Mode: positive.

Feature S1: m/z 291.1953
79.0548; 0.31 C6H7+ / 81.0705; 0.39 C6H9+ / 83.0861; 0.13 C6H11+ / 91.0547; 0.43 C7H7+ / 93.0706; 0.19 C7H9+ / 95.0498; 0.10 C6H7O+ / 95.0856; 0.10 C7H11+ / 97.1016; 0.25 C7H13+ / 105.0702; 0.14 C8H9+ / 107.0860; 0.28 C8H11+ / 109.1015; 0.13 C8H13+ / 117.0702; 0.15 C9H9+ / 119.0858; 0.77 C9H11+ / 121.0653; 0.12 C8H9O+ / 121.1013; 0.12 C9H13+ / 125.0959; 0.27 C8H13O+ / 129.0703; 0.11 C10H9+ / 131.0857; 0.40 C10H11+ / 133.1013; 0.11 C10H13+ / 135.0806; 0.16 C9H11O+ / 143.0861; 0.23 C11H11+ / 145.1012; 0.48 C11H13+ / 147.0805; 0.52 C10H11O+ / 151.0755; 0.13 / 157.1011; 0.23 C12H13+ / 159.1171; 0.19 C12H15+ / 169.0141; 0.09 / 171.1168; 0.15 C13H15+ / 175.1116; 0.09 / 189.1118; 0.17 / 207.1383; 0.13 / 233.1538; 0.13 / 249.1481; 0.11 / 255.1751; 0.13 C18H23O+ (2 H2O lost) / 273.1848; 1.00 C18H25O2+ (H2O lost) / 291.1953; 0.53 C18H27O3+ (precursor)
Result: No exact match. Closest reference: FA 18:2;O3 ([M+H-2H2O]+ 293.2111), shifted by -2.0157 (-H2). That gives C18H27O3+. The link is tentative. Observed at 4.8 min.

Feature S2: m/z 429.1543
159.0440; 0.36 C10H7O2+ / 161.0596; 0.08 C10H9O2+ / 175.0390; 0.07 C10H7O3+ / 189.0545; 0.30 C11H9O3+ / 190.0624; 0.28 C11H10O3+• / 191.0701; 1.00 C11H11O3+ / 193.0862; 0.05 C11H13O3+ / 221.0804; 0.28 C12H13O4+ / 337.1067; 0.05 C20H17O5+ (C3H8O3 lost) / 347.0916; 0.04 C21H15O5+ (C2H10O3 lost) / 365.1017; 0.21 C21H17O6+ (C2H8O2 lost) / 397.1280; 0.24 C22H21O7+ (CH4O lost)
Result: Ion C23H25O8+, likely [M+H]+ of C23H24O8; structure open. Observed at 4.9 min.
Candidates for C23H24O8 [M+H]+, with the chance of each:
  COC(=O)C=Cc1ccc(OCOc2ccc(C=CC(=O)OC)cc2OC)c(OC)c1 18%
  COC(=O)C=Cc1cc(OC)c2c(c1)C(C(=O)OC)C(c1ccc(OC)c(OC)c1)O2 7%
  something else 75%

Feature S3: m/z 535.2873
91.0542; 0.05 C7H7+ / 251.1253; 0.26 C12H20NaO4+ / 307.1519; 0.16 C15H24NaO5+ / 369.3860; 0.05 / 535.2875; 1.00 C27H44NaO9+ (precursor)
Result: The ion is C27H44NaO9+. Observed at 4.9 min.
Candidates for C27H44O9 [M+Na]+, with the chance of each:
  CC(=O)OCCCCCCCC=CC(=O)OCC(O)COC(=O)C=CCCCCCCCOC(C)=O 10%
  something else 90%

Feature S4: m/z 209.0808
84.9602; 0.15 / 93.0703; 0.09 C7H9+ / 107.0494; 0.05 C7H7O+ / 121.0649; 0.25 C8H9O+ (C3H4O3 lost) / 131.0492; 0.22 C9H7O+ (C2H6O3 lost) / 133.0648; 0.04 C9H9O+ (C2H4O3 lost) / 134.0362; 0.05 / 135.0440; 0.18 C8H7O2+ (C3H6O2 lost) / 149.0596; 0.89 C9H9O2+ (C2H4O2 lost) / 159.0439; 0.12 C10H7O2+ (CH6O2 lost) / 177.0545; 1.00 C10H9O3+ (CH4O lost) / 191.0702; 0.12 C11H11O3+ (H2O lost) / 195.0651; 0.47 C10H11O4+ (CH2 lost) / 209.0807; 0.24 C11H13O4+ (precursor)
Result: The ion is C11H13O4+. Observed at 4.9 min.

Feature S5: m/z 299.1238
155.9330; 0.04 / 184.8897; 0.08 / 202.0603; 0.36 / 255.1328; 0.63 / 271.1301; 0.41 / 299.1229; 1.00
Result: Unknown. Observed at 4.8 min.

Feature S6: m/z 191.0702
95.0496; 0.04 C6H7O+ (C5H4O2 lost) / 103.0546; 0.06 C8H7+ (C3H4O3 lost) / 119.0856; 0.07 C9H11+ (C2O3 lost) / 131.0491; 0.20 C9H7O+ (C2H4O2 lost) / 159.0439; 1.00 C10H7O2+ (CH4O lost) / 191.0701; 0.71 C11H11O3+ (precursor)
Result: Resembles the [M+H-H2O]+ spectrum of Sinapyl alcohol (COc1cc(C=CCO)cc(OC)c1O, m/z 193.0859); the precursor differs by -H2. That gives C11H11O3+. The scaffold is a hypothesis. Possibly an in-source product of S2. Observed at 4.9 min.

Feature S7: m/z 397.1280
131.0492; 0.05 C9H7O+ / 159.0440; 0.46 C10H7O2+ / 175.0392; 0.05 C10H7O3+ / 189.0546; 0.21 C11H9O3+ / 190.0624; 0.10 C11H10O3+• / 191.0702; 1.00 C11H11O3+ / 365.1023; 0.09 C21H17O6+ (CH4O lost) / 379.3156; 0.06 / 397.1311; 0.05 C22H21O7+ (precursor)
Result: The ion is C22H21O7+. Observed at 4.9 min.

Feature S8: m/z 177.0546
91.0547; 0.22 C7H7+ (C3H2O3 lost) / 93.0703; 0.50 C7H9+ (C3O3 lost) / 95.0496; 0.09 C6H7O+ (C4H2O2 lost) / 103.0545; 0.04 C8H7+ (C2H2O3 lost) / 105.0702; 0.08 C8H9+ (C2O3 lost) / 121.0649; 0.28 C8H9O+ (C2O2 lost) / 131.0491; 0.07 C9H7O+ (CH2O2 lost) / 149.0597; 1.00 C9H9O2+ (CO lost) / 159.0438; 0.05 C10H7O2+ (H2O lost) / 177.0545; 0.44 C10H9O3+ (precursor)
Result: The ion is C10H9O3+. Likely class: Benzofurans. Observed at 4.9 min.

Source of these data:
Source: Stachytarpheta cayennensis
MS platform: Q Exactive
Method: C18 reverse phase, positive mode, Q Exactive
Material: plant
Extract: methanol-water (4:1)
Latitude and longitude as deposited: 21.63 N, 158.04 W
Data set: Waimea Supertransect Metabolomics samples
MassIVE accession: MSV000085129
